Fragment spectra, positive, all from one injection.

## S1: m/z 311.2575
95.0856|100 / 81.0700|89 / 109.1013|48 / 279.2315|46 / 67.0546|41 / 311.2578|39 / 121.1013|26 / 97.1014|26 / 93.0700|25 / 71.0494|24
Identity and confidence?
The ion is C19H35O3+. RT 373 s.
Peaks: 311.2578 precursor | 279.2315 C18H31O2+ loss of CH4O | 121.1013 C9H13+ | 109.1013 C8H13+ | 97.1014 C7H13+ | 95.0856 C7H11+ | 93.0700 C7H9+ | 81.0700 C6H9+ | 71.0494 C4H7O+ | 67.0546 C5H7+

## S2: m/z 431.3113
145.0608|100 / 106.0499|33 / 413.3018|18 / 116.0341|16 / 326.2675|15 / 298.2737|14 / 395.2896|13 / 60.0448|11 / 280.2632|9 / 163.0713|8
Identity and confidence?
C22H43N2O6+; most likely C22H42N2O6 as [M+H]+. No structure assigned. Likely class: Carboxylic acids and derivatives. RT 376 s.
Peaks: 413.3018 C22H41N2O5+ loss of H2O | 395.2896 C22H39N2O4+ loss of 2 H2O | 298.2737 C18H36NO2+ | 280.2632 C18H34NO+ | 163.0713 C5H11N2O4+ | 145.0608 C5H9N2O3+ | 116.0341 C4H6NO3+ | 106.0499 C3H8NO3+ | 60.0448 C2H6NO+
Chance of each structure for C22H42N2O6 [M+H]+: N-3-hydroxy-13-methyl-hexadecanoyl glycyl-serine, CC(C)CCCCCCCCCCCC(O)CC(=O)NCC(=O)NC(CO)C(=O)O, p=0.30 | CCCCCCCCCCCCCCC(O)CC(=O)NCC(=O)NC(CO)C(=O)O (in silico), p=0.03 | CCCC(C)CCCCCCCCCC(O)CC(=O)NCC(=O)NC(CO)C(=O)O, p=0.03 | other, p=0.64

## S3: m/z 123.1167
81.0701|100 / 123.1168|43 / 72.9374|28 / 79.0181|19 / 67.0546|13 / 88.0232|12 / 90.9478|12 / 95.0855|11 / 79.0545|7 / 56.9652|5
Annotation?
The ion is C9H15+. RT 377 s.
Peaks: 123.1168 precursor | 95.0855 C7H11+ loss of C2H4 | 81.0701 C6H9+ loss of C3H6 | 79.0545 C6H7+ loss of C3H8 | 67.0546 C5H7+ loss of C4H8

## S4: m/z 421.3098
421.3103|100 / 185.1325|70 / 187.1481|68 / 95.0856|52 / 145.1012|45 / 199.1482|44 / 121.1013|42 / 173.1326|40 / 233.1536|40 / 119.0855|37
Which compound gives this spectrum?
The ion is C29H41O2+. RT 365 s.
Peaks: 421.3103 precursor | 233.1536 C15H21O2+ | 199.1482 C15H19+ | 187.1481 C14H19+ | 185.1325 C14H17+ | 173.1326 C13H17+ | 145.1012 C11H13+ | 121.1013 C9H13+ | 119.0855 C9H11+ | 95.0856 C7H11+

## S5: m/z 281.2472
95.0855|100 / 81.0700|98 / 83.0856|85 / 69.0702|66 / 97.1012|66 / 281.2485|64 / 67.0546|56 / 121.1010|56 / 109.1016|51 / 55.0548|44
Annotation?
The ion is C18H33O2+. Likely class: Fatty Acyls. RT 361 s.
Peaks: 281.2485 precursor | 121.1010 C9H13+ | 109.1016 C8H13+ | 97.1012 C7H13+ | 95.0855 C7H11+ | 83.0856 C6H11+ | 81.0700 C6H9+ | 69.0702 C5H9+ | 67.0546 C5H7+ | 55.0548 C4H7+

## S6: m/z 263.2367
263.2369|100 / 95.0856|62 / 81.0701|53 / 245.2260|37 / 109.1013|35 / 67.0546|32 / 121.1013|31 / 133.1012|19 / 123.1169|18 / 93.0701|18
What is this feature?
The ion is C18H31O+. Likely class: Fatty Acyls. RT 360 s.
Peaks: 263.2369 precursor | 245.2260 C18H29+ loss of H2O | 133.1012 C10H13+ | 123.1169 C9H15+ | 121.1013 C9H13+ | 109.1013 C8H13+ | 95.0856 C7H11+ | 93.0701 C7H9+ | 81.0701 C6H9+ | 67.0546 C5H7+

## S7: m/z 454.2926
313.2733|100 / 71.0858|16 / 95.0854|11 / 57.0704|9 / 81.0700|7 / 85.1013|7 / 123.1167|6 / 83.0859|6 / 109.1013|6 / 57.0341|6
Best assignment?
Lipid: LPE 16:0 (C21H44NO7P, [M+H]+). The spectrum gives chain length, not branching or attachment site. RT 364 s.
Peaks: 313.2733 C19H37O3+ | 123.1167 C9H15+ | 109.1013 C8H13+ | 95.0854 C7H11+ | 85.1013 C6H13+ | 83.0859 C6H11+ | 81.0700 C6H9+ | 71.0858 C5H11+ | 57.0704 C4H9+ | 57.0341 C3H5O+

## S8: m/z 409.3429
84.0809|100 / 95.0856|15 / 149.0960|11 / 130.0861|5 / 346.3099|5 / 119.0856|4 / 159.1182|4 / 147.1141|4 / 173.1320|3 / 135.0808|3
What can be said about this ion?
C24H45N2O3+; most likely C24H44N2O3 as [M+H]+. No structure assigned. Likely class: Carboxylic acids and derivatives. RT 356 s.
Peaks: 346.3099 C23H40NO+ loss of CH5NO2 | 149.0960 C10H13O+ | 130.0861 C6H12NO2+ | 119.0856 C9H11+ | 95.0856 C7H11+ | 84.0809 C5H10N+

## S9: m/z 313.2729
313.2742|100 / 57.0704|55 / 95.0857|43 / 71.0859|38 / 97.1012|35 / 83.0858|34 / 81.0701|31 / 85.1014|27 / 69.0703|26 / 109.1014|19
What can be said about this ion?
The ion is C19H37O3+. Likely class: Glycerolipids. RT 360 s.
Peaks: 313.2742 precursor | 109.1014 C8H13+ | 97.1012 C7H13+ | 95.0857 C7H11+ | 85.1014 C6H13+ | 83.0858 C6H11+ | 81.0701 C6H9+ | 71.0859 C5H11+ | 69.0703 C5H9+ | 57.0704 C4H9+

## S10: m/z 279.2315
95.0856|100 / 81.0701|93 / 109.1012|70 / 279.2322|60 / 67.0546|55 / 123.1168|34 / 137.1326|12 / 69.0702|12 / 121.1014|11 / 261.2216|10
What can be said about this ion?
The ion is C18H31O2+. Likely class: Fatty Acyls. RT 372 s.
Peaks: 279.2322 precursor | 261.2216 C18H29O+ loss of H2O | 137.1326 C10H17+ | 123.1168 C9H15+ | 121.1014 C9H13+ | 109.1012 C8H13+ | 95.0856 C7H11+ | 81.0701 C6H9+ | 69.0702 C5H9+ | 67.0546 C5H7+

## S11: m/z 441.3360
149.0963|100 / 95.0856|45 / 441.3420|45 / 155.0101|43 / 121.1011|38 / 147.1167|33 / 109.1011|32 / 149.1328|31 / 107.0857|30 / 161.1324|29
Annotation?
The ion is C29H45O3+. RT 356 s.
Peaks: 161.1324 C12H17+ | 149.1328 C11H17+ | 149.0963 C10H13O+ | 147.1167 C11H15+ | 121.1011 C9H13+ | 109.1011 C8H13+ | 107.0857 C8H11+ | 95.0856 C7H11+

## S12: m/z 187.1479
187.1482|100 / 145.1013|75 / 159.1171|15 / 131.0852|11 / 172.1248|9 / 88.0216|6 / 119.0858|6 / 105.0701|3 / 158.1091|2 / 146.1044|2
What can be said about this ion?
The ion is C14H19+. RT 366 s.
Peaks: 187.1482 precursor | 172.1248 C13H16+• | 159.1171 C12H15+ loss of C2H4 | 145.1013 C11H13+ loss of C3H6 | 131.0852 C10H11+ loss of C4H8 | 119.0858 C9H11+ loss of C5H8

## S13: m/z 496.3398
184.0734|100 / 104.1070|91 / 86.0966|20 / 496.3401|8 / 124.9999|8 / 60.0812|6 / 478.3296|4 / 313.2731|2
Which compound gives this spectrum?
LPC 16:0, C24H50NO7P, [M+H]+; lysophosphatidylcholine by its class-specific fragments. The spectrum gives chain length, not branching or attachment site. RT 371 s.
Peaks: 496.3401 precursor | 478.3296 C24H49NO6P+ loss of H2O | 184.0734 C5H15NO4P+ | 124.9999 C2H6O4P+ | 104.1070 C5H14NO+ | 86.0966 C5H12N+ | 60.0812 C3H10N+

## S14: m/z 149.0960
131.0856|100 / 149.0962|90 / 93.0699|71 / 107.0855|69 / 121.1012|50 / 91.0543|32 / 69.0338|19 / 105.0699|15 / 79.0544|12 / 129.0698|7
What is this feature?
The ion is C10H13O+. RT 365 s.
Peaks: 149.0962 precursor | 131.0856 C10H11+ loss of H2O | 121.1012 C9H13+ loss of CO | 107.0855 C8H11+ loss of C2H2O | 105.0699 C8H9+ loss of C2H4O | 93.0699 C7H9+ loss of C3H4O | 91.0543 C7H7+ loss of C3H6O | 79.0544 C6H7+ loss of C4H6O | 69.0338 C4H5O+ loss of C6H8

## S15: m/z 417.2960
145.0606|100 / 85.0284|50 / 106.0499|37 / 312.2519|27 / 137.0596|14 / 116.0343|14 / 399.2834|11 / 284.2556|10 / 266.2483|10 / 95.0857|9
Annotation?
C21H41N2O6+; most likely C21H40N2O6 as [M+H]+. No structure assigned. Likely class: Carboxylic acids and derivatives. RT 359 s.
Peaks: 266.2483 C17H32NO+ | 145.0606 C5H9N2O3+ | 137.0596 C8H9O2+ | 116.0343 C4H6NO3+ | 106.0499 C3H8NO3+ | 95.0857 C7H11+ | 85.0284 C4H5O2+
Chance of each structure for C21H40N2O6 [M+H]+: CCCCCCCCCCCCCC(O)CC(=O)NCC(=O)NC(CO)C(=O)O (in silico), p=0.08 | CC(C)CCCCCCCCCCC(O)CC(=O)NCC(=O)NC(CO)C(=O)O (in silico), p=0.05 | other, p=0.87

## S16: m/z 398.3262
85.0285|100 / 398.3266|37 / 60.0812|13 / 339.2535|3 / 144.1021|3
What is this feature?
The ion is C23H44NO4+. Likely class: Fatty Acyls. RT 374 s.
Peaks: 398.3266 precursor | 85.0285 C4H5O2+ | 60.0812 C3H10N+

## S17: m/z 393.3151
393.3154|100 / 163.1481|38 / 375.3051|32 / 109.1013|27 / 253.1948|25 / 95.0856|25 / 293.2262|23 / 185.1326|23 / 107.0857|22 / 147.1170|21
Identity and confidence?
The ion is C28H41O+. RT 365 s.
Peaks: 393.3154 precursor | 375.3051 C28H39+ loss of H2O | 293.2262 C22H29+ | 253.1948 C19H25+ | 185.1326 C14H17+ | 163.1481 C12H19+ | 147.1170 C11H15+ | 109.1013 C8H13+ | 107.0857 C8H11+ | 95.0856 C7H11+

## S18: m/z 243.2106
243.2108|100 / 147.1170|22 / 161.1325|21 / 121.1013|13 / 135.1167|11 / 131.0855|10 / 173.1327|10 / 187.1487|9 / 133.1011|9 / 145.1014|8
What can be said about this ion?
The ion is C18H27+. RT 374 s.
Peaks: 243.2108 precursor | 187.1487 C14H19+ loss of C4H8 | 173.1327 C13H17+ loss of C5H10 | 161.1325 C12H17+ loss of C6H10 | 147.1170 C11H15+ loss of C7H12 | 145.1014 C11H13+ loss of C7H14 | 135.1167 C10H15+ | 133.1011 C10H13+ | 131.0855 C10H11+ | 121.1013 C9H13+

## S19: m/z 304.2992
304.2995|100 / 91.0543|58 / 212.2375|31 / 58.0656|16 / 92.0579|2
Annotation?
Benzododecinium, CCCCCCCCCCCC[N+](C)(C)Cc1ccccc1 or a close isomer (C21H38N, [M]+). Likely class: Benzene and substituted derivatives. RT 374 s.
Peaks: 304.2995 precursor | 212.2375 C14H30N+ loss of C7H8 | 91.0543 C7H7+ | 58.0656 C3H8N+
Chance of each structure for C21H38N [M]+: Benzododecinium, CCCCCCCCCCCC[N+](C)(C)Cc1ccccc1, p=0.97 | other, p=0.03

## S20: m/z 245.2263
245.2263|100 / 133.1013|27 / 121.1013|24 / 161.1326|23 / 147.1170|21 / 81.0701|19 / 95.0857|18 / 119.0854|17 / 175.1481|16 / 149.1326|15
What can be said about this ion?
The ion is C18H29+. RT 361 s.
Peaks: 245.2263 precursor | 175.1481 C13H19+ loss of C5H10 | 161.1326 C12H17+ loss of C6H12 | 149.1326 C11H17+ loss of C7H12 | 147.1170 C11H15+ loss of C7H14 | 133.1013 C10H13+ | 121.1013 C9H13+ | 119.0854 C9H11+ | 95.0857 C7H11+ | 81.0701 C6H9+

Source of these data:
Species: Mus musculus
Acquired on: Q Exactive
Setting: chronic disruption of rhythms
Latitude and longitude as deposited: 40.10 N, 107.25 W
Method: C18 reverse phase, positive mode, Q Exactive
Strain: C57BL/6N
Social defeat: SHC
Material: feces
Time: day -1
Treatment: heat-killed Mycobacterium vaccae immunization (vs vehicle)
Title: ONR Primary - Stool
